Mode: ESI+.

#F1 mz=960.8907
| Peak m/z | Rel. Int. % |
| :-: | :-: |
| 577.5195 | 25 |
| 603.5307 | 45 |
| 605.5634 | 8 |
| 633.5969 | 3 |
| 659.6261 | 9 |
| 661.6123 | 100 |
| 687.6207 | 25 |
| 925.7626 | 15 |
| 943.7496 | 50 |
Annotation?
triacylglycerol; TG 58:2; C61H114O6; [M+NH4]+. Sum composition; the individual chains are not resolved. Eluted at 1788 s.

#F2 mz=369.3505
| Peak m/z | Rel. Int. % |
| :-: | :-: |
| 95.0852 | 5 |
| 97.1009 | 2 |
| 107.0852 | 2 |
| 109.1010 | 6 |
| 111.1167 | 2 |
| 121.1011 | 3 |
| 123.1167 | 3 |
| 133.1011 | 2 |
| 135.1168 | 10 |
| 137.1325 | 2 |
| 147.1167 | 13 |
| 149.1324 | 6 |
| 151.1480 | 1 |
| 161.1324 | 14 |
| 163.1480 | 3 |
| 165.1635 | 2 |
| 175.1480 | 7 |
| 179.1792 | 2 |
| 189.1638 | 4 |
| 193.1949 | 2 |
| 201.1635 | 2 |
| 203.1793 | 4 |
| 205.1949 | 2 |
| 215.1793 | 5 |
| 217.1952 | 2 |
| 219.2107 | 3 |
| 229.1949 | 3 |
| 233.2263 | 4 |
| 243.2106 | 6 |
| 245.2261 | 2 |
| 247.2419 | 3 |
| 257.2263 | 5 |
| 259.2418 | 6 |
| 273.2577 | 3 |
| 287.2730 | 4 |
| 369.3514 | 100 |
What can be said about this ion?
Ion formula C27H45+; adduct and structure open. Class: Steroids and steroid derivatives. Eluted at 1789 s.

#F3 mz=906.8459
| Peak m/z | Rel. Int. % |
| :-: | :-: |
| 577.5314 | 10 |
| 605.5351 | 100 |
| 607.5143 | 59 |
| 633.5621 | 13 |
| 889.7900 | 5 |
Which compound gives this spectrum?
Ion formula C57H112NO6+; adduct and structure open. Class: Glycerolipids. Eluted at 1760 s.

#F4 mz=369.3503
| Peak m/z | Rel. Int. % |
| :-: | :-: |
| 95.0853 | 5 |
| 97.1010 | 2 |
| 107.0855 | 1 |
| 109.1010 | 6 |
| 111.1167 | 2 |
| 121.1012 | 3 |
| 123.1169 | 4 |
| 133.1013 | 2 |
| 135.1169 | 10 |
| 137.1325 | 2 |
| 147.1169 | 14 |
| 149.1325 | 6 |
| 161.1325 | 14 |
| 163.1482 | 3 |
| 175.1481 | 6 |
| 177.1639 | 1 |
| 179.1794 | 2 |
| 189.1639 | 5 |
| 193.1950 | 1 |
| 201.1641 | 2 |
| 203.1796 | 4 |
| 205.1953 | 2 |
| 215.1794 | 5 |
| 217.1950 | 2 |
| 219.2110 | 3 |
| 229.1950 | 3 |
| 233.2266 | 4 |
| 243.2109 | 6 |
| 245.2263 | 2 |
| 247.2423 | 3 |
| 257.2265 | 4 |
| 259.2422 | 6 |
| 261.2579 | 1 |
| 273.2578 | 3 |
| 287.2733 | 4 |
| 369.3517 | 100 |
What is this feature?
Ion formula C27H45+; adduct and structure open. Class: Steroids and steroid derivatives. Eluted at 1759 s.

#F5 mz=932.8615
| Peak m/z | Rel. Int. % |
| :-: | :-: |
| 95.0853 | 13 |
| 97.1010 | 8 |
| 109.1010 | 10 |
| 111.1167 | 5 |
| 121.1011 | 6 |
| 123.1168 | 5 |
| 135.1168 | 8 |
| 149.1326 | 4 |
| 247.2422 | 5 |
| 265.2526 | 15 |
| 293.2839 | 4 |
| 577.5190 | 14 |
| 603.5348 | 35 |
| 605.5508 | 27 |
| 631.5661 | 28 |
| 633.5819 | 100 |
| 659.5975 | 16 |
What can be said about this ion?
Lipid: TG 56:2 (C59H110O6, [M+NH4]+). Eluted at 1749 s.

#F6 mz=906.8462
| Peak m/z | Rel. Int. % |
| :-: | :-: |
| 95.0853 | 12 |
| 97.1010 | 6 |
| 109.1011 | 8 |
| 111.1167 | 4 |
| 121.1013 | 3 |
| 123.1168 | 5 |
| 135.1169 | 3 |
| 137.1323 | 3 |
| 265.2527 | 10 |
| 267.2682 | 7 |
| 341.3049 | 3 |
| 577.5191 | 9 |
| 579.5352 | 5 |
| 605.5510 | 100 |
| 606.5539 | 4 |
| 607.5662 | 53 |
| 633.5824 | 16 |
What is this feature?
[M+NH4]+ of TG 54:1, C57H108O6 (rule-based lipid annotation). Eluted at 1747 s.

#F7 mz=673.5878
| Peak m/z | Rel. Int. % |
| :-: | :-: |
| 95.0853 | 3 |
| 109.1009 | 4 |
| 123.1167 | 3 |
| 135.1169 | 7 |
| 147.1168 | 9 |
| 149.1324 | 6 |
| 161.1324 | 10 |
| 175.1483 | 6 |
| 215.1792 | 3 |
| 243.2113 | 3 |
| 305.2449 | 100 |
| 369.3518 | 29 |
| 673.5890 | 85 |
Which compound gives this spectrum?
Ion C45H78NaO2+, likely [M+Na]+ of C45H78O2; structure open. Class: Steroids and steroid derivatives. Eluted at 1735 s.

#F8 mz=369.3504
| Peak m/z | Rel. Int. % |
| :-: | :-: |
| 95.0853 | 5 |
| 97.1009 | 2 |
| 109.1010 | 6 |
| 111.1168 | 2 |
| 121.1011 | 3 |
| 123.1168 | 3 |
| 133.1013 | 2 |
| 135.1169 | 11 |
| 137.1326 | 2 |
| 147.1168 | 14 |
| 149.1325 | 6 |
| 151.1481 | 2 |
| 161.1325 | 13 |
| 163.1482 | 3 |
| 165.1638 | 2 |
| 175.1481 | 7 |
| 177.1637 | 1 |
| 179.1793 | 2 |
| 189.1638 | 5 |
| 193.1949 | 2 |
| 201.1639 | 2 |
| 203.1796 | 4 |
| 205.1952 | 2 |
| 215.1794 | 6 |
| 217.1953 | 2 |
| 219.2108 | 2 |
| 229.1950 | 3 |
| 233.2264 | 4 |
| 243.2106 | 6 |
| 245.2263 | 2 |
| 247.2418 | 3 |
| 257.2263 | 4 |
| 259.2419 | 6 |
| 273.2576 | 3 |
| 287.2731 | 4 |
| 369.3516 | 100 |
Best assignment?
Ion formula C27H45+; adduct and structure open. Class: Steroids and steroid derivatives. Eluted at 1740 s.

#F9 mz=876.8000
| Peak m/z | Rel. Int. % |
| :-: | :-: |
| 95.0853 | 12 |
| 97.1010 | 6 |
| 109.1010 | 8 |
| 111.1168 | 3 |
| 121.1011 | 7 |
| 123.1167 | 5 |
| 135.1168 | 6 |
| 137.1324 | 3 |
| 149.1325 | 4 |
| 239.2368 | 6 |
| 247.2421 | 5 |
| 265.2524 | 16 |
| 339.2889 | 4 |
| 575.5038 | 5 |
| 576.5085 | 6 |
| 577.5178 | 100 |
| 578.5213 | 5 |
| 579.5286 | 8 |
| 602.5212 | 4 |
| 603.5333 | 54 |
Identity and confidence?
Lipid: TG 52:2 (C55H102O6, [M+NH4]+). Eluted at 1771 s.

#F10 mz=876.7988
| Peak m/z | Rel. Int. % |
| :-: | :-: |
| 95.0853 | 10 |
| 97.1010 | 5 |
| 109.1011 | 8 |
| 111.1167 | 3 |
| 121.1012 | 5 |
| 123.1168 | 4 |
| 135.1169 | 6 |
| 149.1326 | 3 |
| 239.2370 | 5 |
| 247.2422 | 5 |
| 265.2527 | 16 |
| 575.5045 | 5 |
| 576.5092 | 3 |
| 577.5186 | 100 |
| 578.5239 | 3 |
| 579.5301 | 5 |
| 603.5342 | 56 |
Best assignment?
Lipid: TG 52:2 (C55H102O6, [M+NH4]+). Eluted at 1746 s.

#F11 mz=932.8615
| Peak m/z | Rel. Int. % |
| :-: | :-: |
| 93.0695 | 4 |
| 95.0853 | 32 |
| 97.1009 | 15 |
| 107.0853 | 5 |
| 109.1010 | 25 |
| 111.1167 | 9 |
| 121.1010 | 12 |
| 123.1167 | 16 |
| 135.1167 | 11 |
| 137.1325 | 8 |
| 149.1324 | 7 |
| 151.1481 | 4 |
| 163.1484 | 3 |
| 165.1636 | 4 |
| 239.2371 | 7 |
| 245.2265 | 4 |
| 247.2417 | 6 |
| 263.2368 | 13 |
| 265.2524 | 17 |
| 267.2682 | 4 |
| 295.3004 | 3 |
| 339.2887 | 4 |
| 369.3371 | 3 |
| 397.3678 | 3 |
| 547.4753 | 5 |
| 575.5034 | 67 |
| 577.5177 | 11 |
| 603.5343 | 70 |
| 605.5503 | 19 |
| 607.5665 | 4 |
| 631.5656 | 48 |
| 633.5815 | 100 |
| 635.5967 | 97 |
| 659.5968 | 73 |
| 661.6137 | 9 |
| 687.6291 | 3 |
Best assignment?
Lipid: TG 56:2 (C59H110O6, [M+NH4]+). Eluted at 1760 s.

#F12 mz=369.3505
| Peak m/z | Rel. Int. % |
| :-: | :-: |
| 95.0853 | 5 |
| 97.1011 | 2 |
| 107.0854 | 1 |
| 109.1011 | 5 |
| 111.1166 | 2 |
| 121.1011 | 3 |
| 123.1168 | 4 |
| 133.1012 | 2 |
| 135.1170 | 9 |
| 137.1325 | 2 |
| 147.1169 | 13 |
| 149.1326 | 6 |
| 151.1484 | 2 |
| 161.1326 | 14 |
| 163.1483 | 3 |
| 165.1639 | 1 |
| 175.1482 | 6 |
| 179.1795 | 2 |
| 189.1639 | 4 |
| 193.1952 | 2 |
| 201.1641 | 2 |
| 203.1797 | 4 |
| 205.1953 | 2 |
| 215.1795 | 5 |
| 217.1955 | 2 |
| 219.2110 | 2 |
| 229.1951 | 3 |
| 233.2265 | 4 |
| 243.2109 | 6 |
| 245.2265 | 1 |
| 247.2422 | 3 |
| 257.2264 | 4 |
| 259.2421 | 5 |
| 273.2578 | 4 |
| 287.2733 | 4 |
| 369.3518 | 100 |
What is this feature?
Ion formula C27H45+; adduct and structure open. Class: Steroids and steroid derivatives. Eluted at 1800 s.

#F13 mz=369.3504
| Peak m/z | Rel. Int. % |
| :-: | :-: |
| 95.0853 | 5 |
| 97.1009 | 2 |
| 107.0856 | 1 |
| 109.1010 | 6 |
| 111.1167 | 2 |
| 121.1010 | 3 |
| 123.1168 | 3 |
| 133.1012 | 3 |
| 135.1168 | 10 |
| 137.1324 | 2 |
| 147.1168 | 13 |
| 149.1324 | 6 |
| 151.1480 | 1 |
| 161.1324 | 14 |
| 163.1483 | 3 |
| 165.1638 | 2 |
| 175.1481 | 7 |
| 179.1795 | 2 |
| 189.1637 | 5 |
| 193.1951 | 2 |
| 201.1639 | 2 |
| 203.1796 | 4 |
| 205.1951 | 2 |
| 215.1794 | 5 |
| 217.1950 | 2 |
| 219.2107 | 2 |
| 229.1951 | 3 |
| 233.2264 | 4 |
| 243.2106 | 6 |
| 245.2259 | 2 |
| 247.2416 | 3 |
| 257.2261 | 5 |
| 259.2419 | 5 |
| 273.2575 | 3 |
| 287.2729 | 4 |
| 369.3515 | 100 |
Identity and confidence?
Ion formula C27H45+; adduct and structure open. Class: Steroids and steroid derivatives. Eluted at 1750 s.

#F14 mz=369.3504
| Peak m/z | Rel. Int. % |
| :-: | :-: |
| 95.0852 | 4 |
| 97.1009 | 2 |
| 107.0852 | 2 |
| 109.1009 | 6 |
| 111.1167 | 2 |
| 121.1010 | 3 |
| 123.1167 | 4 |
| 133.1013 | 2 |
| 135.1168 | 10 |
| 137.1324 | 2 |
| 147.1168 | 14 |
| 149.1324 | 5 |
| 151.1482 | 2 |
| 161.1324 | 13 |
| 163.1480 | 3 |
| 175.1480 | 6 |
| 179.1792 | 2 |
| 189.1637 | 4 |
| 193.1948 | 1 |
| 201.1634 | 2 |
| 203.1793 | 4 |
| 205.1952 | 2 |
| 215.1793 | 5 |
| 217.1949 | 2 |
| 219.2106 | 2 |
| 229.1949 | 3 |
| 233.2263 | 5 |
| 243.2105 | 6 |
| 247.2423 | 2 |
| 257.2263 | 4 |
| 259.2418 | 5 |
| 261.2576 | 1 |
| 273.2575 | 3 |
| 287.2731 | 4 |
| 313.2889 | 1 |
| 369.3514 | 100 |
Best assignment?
Ion formula C27H45+; adduct and structure open. Class: Steroids and steroid derivatives. Eluted at 1769 s.

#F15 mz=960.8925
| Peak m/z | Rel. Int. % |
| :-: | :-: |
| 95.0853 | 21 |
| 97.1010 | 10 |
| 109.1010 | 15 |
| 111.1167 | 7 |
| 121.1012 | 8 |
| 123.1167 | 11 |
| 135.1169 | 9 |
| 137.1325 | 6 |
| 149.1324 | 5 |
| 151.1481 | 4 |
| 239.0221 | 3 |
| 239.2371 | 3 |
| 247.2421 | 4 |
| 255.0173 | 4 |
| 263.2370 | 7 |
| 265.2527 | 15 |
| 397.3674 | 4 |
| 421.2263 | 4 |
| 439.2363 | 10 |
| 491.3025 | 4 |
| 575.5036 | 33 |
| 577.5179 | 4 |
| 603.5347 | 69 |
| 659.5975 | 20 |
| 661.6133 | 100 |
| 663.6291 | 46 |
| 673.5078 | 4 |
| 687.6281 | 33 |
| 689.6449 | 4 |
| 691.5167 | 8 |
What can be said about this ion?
Level 3: TG 58:2 | C61H114O6 | [M+NH4]+. Eluted at 1797 s.

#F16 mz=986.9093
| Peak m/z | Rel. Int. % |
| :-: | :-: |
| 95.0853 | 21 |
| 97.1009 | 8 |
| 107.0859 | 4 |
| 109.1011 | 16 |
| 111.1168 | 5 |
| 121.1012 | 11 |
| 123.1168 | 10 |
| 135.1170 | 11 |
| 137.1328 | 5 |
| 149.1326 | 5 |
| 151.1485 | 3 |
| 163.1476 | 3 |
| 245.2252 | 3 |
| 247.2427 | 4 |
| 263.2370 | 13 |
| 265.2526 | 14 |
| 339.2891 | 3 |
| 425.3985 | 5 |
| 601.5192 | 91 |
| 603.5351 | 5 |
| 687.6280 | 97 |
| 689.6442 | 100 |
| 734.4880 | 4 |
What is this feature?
triacylglycerol; TG 60:3; C63H116O6; [M+NH4]+. Eluted at 1797 s.

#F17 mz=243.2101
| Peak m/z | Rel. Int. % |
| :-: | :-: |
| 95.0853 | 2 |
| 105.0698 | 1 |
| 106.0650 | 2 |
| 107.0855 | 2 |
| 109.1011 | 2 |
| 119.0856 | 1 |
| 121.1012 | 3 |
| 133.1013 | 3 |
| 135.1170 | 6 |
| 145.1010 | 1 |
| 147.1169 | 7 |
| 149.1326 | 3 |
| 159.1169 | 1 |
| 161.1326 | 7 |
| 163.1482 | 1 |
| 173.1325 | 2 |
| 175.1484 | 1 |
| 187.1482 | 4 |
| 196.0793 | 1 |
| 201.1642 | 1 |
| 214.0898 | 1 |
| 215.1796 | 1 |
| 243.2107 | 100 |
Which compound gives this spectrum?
Ion formula C18H27+; adduct and structure open. Eluted at 1741 s.

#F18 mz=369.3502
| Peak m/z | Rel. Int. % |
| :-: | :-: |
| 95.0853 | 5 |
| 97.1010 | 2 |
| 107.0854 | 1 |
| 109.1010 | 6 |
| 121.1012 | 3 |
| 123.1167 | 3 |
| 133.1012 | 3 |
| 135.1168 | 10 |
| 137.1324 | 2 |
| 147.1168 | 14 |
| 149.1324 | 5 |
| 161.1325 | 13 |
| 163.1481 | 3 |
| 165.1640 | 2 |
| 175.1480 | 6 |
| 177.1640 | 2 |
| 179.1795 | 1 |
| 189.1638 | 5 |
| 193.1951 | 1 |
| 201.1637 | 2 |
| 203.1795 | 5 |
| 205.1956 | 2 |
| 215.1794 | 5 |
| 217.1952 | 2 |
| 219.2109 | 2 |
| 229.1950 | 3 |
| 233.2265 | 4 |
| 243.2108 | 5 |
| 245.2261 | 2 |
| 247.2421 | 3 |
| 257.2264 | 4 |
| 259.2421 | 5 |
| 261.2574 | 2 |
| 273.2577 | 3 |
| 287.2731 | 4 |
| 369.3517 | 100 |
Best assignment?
Ion formula C27H45+; adduct and structure open. Class: Steroids and steroid derivatives. Eluted at 1778 s.

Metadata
MS platform: LTQ Velos ETD
Study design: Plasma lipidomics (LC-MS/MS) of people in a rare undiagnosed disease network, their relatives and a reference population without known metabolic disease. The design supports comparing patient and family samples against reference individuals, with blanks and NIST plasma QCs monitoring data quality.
Method: LC-MS/MS lipidomics positive mode
Run type: pooled QC
Dataset: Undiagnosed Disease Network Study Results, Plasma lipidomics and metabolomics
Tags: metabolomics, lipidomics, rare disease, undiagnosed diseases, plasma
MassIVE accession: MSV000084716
